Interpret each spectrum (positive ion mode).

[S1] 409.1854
206.099:71 205.096:999[C11H13N2O2+] 189.074:83 188.070:773[C11H10NO2+] 159.088:47 146.059:247[C9H8NO+] 144.084:46 132.079:54[C9H10N+] 118.067:67
-> The ion is C22H25N4O4+. Class: Indoles and derivatives. Retention time: 1.6 min.

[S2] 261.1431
261.143:999[precursor] 244.118:198 198.111:193[C10H16NO3+] 142.049:59[C6H8NO3+] 133.102:61 132.101:918[C6H14NO2+] 130.048:184[C5H8NO3+] 86.096:403[C5H12N+] 84.043:188[C4H6NO+]
-> [M+H]+ of gamma-Glutamylleucine (C11H20N2O5); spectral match. CC(C)CC(NC(=O)CCC(N)C(=O)O)C(=O)O Regioisomers cannot be ruled out by MS2. Belongs to Organic acids and derivatives / Carboxylic acids and derivatives. Retention time: 1.7 min.

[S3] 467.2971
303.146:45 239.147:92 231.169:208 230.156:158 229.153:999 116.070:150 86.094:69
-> Unknown. Retention time: 1.8 min.

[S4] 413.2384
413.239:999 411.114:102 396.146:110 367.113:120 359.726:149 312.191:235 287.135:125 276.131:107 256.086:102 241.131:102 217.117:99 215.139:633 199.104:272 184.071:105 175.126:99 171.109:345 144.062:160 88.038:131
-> No confident match or formula. Retention time: 2.1 min.

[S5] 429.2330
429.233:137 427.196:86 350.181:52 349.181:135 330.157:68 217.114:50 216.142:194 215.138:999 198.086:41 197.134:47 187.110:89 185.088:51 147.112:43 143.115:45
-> Unknown. Retention time: 2.1 min.

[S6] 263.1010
263.099:290[precursor] 220.078:127 219.151:109 219.075:999[C11H11N2O3+] 216.111:147 201.100:254[C12H13N2O+] 188.069:183[C11H10NO2+] 183.089:133 175.084:147[C10H11N2O+] 173.070:147[C10H9N2O+] 158.059:373[C10H8NO+] 157.073:143 156.078:137 146.057:103 132.040:258 130.063:399 120.079:870[C8H10N+] 116.069:471[C5H10NO2+]
-> C13H15N2O4+; most likely C13H14N2O4 as [M+H]+. No structure assigned. Retention time: 2.2 min.

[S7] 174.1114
174.111:220[precursor] 156.100:188[C8H14NO2+] 132.101:797[C6H14NO2+] 128.106:898[C7H14NO+] 87.100:44 86.096:999[C5H12N+]
-> The ion is C8H16NO3+. Class: Carboxylic acids and derivatives. Retention time: 2.5 min.
Structure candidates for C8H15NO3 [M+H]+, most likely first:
N-acetyl-l-leucine, CC(=O)NC(CC(C)C)C(=O)O, p=0.18
N-Acetyl-allo-isoleucine, CCC(C)C(NC(C)=O)C(=O)O, p=0.07
none of these, p=0.75

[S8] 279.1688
279.170:236[precursor] 249.037:55 235.090:41 233.162:43[C14H21N2O+] 205.014:144 182.052:49 166.086:73[C9H12NO2+] 161.042:66 160.046:169 147.037:145 138.031:51 121.081:74 120.080:999[C8H10N+] 89.058:46 86.096:270[C5H12N+]
-> C15H23N2O3+; most likely C15H22N2O3 as [M+H]+. No structure assigned. Class: Carboxylic acids and derivatives. Retention time: 2.8 min.

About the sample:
Organism or sample type: Homo sapiens
Mass spectrometer: maXis impact HD
Study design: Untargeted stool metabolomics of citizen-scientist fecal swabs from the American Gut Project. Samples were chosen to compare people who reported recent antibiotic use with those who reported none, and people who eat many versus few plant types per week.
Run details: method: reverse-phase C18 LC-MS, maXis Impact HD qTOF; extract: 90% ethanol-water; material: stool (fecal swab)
Study: American Gut Phase 1 - Metabolomics
Keywords: human, stool, fecal, metabolome
Accession: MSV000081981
